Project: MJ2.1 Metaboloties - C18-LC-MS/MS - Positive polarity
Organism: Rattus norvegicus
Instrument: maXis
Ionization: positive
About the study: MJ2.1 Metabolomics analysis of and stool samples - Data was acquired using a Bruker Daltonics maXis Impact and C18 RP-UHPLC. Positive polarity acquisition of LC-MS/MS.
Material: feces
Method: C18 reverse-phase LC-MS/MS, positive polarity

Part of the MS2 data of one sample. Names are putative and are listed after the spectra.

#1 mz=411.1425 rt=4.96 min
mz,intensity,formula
107.049,999,C7H7O+
141.055,117,C7H9O3+
147.044,45,C9H7O2+
153.055,98,C8H9O3+
179.034,69,C9H7O4+
181.049,79,C9H9O4+
193.050,331,C10H9O4+
197.045,75,C9H9O5+
271.097,70,C16H15O4+
287.090,246,C16H15O5+
299.091,316,C17H15O5+
305.100,43,
317.101,68,C17H17O6+ (loss of C6H6O)
#2 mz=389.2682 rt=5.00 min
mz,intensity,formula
95.086,75,C7H11+
105.070,87,C8H9+
107.086,71,C8H11+
121.101,74,C9H13+
135.117,60,C10H15+
147.117,264,C11H15+
165.127,111,C11H17O+
175.112,65,C12H15O+
181.122,63,C11H17O2+
193.122,580,C12H17O2+
335.237,88,C24H31O+ (loss of 3 H2O)
353.248,181,C24H33O2+ (loss of 2 H2O)
371.258,163,C24H35O3+ (loss of H2O)
389.269,999,C24H37O4+ precursor
#3 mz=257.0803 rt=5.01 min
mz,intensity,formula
103.054,34,C8H7+
131.049,320,C9H7O+
151.038,21,C8H7O3+
153.018,450,C7H5O4+
171.028,20,
173.059,24,C11H9O2+ (loss of C4H4O2)
179.033,19,C9H7O4+ (loss of C6H6)
225.132,33,
257.081,999,C15H13O4+ precursor
#4 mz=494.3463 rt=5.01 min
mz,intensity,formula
81.070,91,C6H9+
93.070,83,C7H9+
95.086,132,C7H11+
109.101,112,C8H13+
121.101,112,C9H13+
145.101,117,C11H13+
149.096,85,C10H13O+
157.102,83,C12H13+
159.116,84,C12H15+
197.132,237,C15H17+
405.278,85,C28H37O2+ (loss of H11NO4)
423.290,999,C28H39O3+ (loss of H9NO3)
424.294,209,
441.299,126,C28H41O4+ (loss of 2 H2O + NH3)
#5 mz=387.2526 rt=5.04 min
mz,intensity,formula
95.085,70,C7H11+
107.086,55,C8H11+
121.101,59,C9H13+
145.101,52,C11H13+
147.117,67,C11H15+
159.117,52,C12H15+
173.097,75,C12H13O+
175.111,139,C12H15O+
187.112,65,C13H15O+
333.221,63,C24H29O+ (loss of 3 H2O)
351.232,168,C24H31O2+ (loss of 2 H2O)
369.242,999,C24H33O3+ (loss of H2O)
370.245,168,
387.253,836,C24H35O4+ precursor
#6 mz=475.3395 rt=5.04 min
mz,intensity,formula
81.070,61,C6H9+
95.085,46,C7H11+
102.055,27,
107.086,30,C8H11+
109.101,82,C8H13+
121.101,26,C9H13+
123.117,25,C9H15+
133.101,25,C10H13+
135.117,26,C10H15+
149.096,46,C10H13O+
253.196,26,C19H25+
429.235,25,
457.332,44,
475.340,999,C27H48NaO5+ precursor
#7 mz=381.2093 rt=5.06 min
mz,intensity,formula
61.011,71,C2H5S+
107.085,118,C8H11+
109.101,80,C8H13+
121.101,76,C9H13+
159.117,86,C12H15+
161.095,62,C11H13O+
171.117,61,C13H15+
241.195,73,C18H25+
251.179,211,C19H23+
269.190,489,C19H25O+
297.185,114,C20H25O2+ (loss of CH8O2S)
315.195,738,C20H27O3+ (loss of CH6OS)
316.199,73,
363.199,999,C21H31O3S+ (loss of H2O)
#8 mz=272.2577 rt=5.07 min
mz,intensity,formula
86.060,62,C4H8NO+
100.076,132,C5H10NO+
192.911,40,
254.248,999,C16H32NO+ (loss of H2O)
255.251,90,
272.258,285,C16H34NO2+ precursor
#9 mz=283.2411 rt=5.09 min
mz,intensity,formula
81.070,187,C6H9+
93.070,102,C7H9+
95.085,209,C7H11+
107.085,208,C8H11+
109.101,187,C8H13+
119.085,98,C9H11+
133.101,213,C10H13+
135.116,175,C10H15+
145.101,106,C11H13+
159.117,97,C12H15+
173.132,102,C13H17+
187.148,241,C14H19+ (loss of C7H12)
231.114,164,
283.241,999,C21H31+ precursor
#10 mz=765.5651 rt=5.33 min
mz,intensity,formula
81.070,70,C6H9+
121.101,67,C9H13+
126.040,60,
181.124,61,
215.179,53,C16H23+
337.255,85,
355.265,399,
357.278,999,C24H37O2+
373.272,116,C24H37O3+
472.017,54,
#11 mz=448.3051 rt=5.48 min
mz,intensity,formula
75.027,108,
109.101,60,C8H13+
119.086,88,C9H11+
145.101,111,C11H13+
147.117,239,C11H15+
161.133,67,C12H17+
307.242,92,C23H31+
325.253,740,C23H33O+
326.257,79,
335.238,88,C24H31O+
353.248,214,C24H33O2+ (loss of C2H9NO3)
371.259,999,C24H35O3+ (loss of C2H7NO2)
372.262,101,
389.269,120,C24H37O4+ (loss of C2H5NO)
#12 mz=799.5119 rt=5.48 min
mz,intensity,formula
355.264,119,C24H35O2+
373.274,126,C24H37O3+
411.251,999,
412.255,130,
437.195,78,

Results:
1 (411.1425): Ion C23H23O7+, likely [M+H]+ of C23H22O7; structure open. Likely class: Diarylheptanoids.
2 (389.2682): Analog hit: Muricholic acid | CC(CCC(=O)O)C1CCC2C3C(O)C(O)C4CC(O)CCC4(C)C3CCC12C | [M+H-2H2O]+ | delta +15.9949 | +O. (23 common, 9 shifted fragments) Ion formula C24H37O4+. The link is tentative.
3 (257.0803): [M+H]+, C15H12O4, O=C1CC(c2ccccc2)Oc2cc(O)cc(O)c21, Pinocembrin [level 2]. (Phenylpropanoids and polyketides > Flavonoids)
4 (494.3463): Ion C28H48NO6+, likely [M+NH4]+ of C28H44O6; structure open.
5 (387.2526): Level 3: related to the [M+H-2H2O]+ ion of Muricholic acid, CC(CCC(=O)O)C1CCC2C3C(O)C(O)C4CC(O)CCC4(C)C3CCC12C, with +O -H2 (+13.9793 Da). (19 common, 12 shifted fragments) That gives C24H35O4+. The scaffold is a hypothesis.
6 (475.3395): Ion C27H48NaO5+, likely [M+Na]+ of C27H48O5; structure open. Likely class: Steroids and steroid derivatives. This ion alone may not settle the call.
7 (381.2093): Best ion formula, uncertain: C21H33O4S+.
8 (272.2577): Ion C16H34NO2+, likely [M+H]+ of C16H33NO2; structure open.
Chance of each structure for C16H33NO2 [M+H]+: CCCCCCCCCCCCN1CCOC(O)C1 (in silico): 0.11 | something else: 0.89
9 (283.2411): Composition C21H31+; not identified further.
Chance of each structure for C21H34O2 [M+H-2H2O]+: C=CC1CCC2C3C(O)CC4CC(O)CCC4(C)C3CCC12C: 0.13 | C=CC1CCC2C3CCC4CC(O)CCC4(C)C3CC(O)C12C: 0.07 | something else: 0.80
10 (765.5651): Composition C48H77O7+; not identified further. Likely class: Steroids and steroid derivatives.
Chance of each structure: CC(CCC(=O)OC1CCC2(C)C(C1)CC(O)C1C2CCC2(C)C(C(C)CCC(=O)O)CCC12)C1CCC2C3C(=O)CC4CC(O)CCC4(C)C3CCC12C as [M+H]+: 0.30 | CC(CCC(=O)O)C1CCC2C3C(O)CC4CC(OC(=O)CCC(C)C5CCC6C7C(O)CC8CC(O)CCC8(C)C7CC(O)C56C)CCC4(C)C3CCC12C as [M+H-H2O]+: 0.11 | CC(CCC(=O)OC1CCC2(C)C(CCC3C2CC(O)C2(C)C(C(C)CCC(=O)O)CCC32)C1)C1CCC2C3CCC4CC(O)CCC4(C)C3CC(=O)C12C as [M+H]+: 0.04 | CC(CCC(=O)OC1CCC2(C)C(C1)CC(O)C1C2CC(O)C2(C)C(C(C)CCC(=O)O)CCC12)C1CCC2C3C(O)CC4CC(O)CCC4(C)C3CCC12C as [M+H-H2O]+: 0.03 | something else: 0.52
11 (448.3051): Ion C26H42NO5+, likely [M+NH4]+ of C26H38O5; structure open. Likely class: Steroids and steroid derivatives.
12 (799.5119): Composition C48H72NaO8+; not identified further. Likely class: Steroids and steroid derivatives.
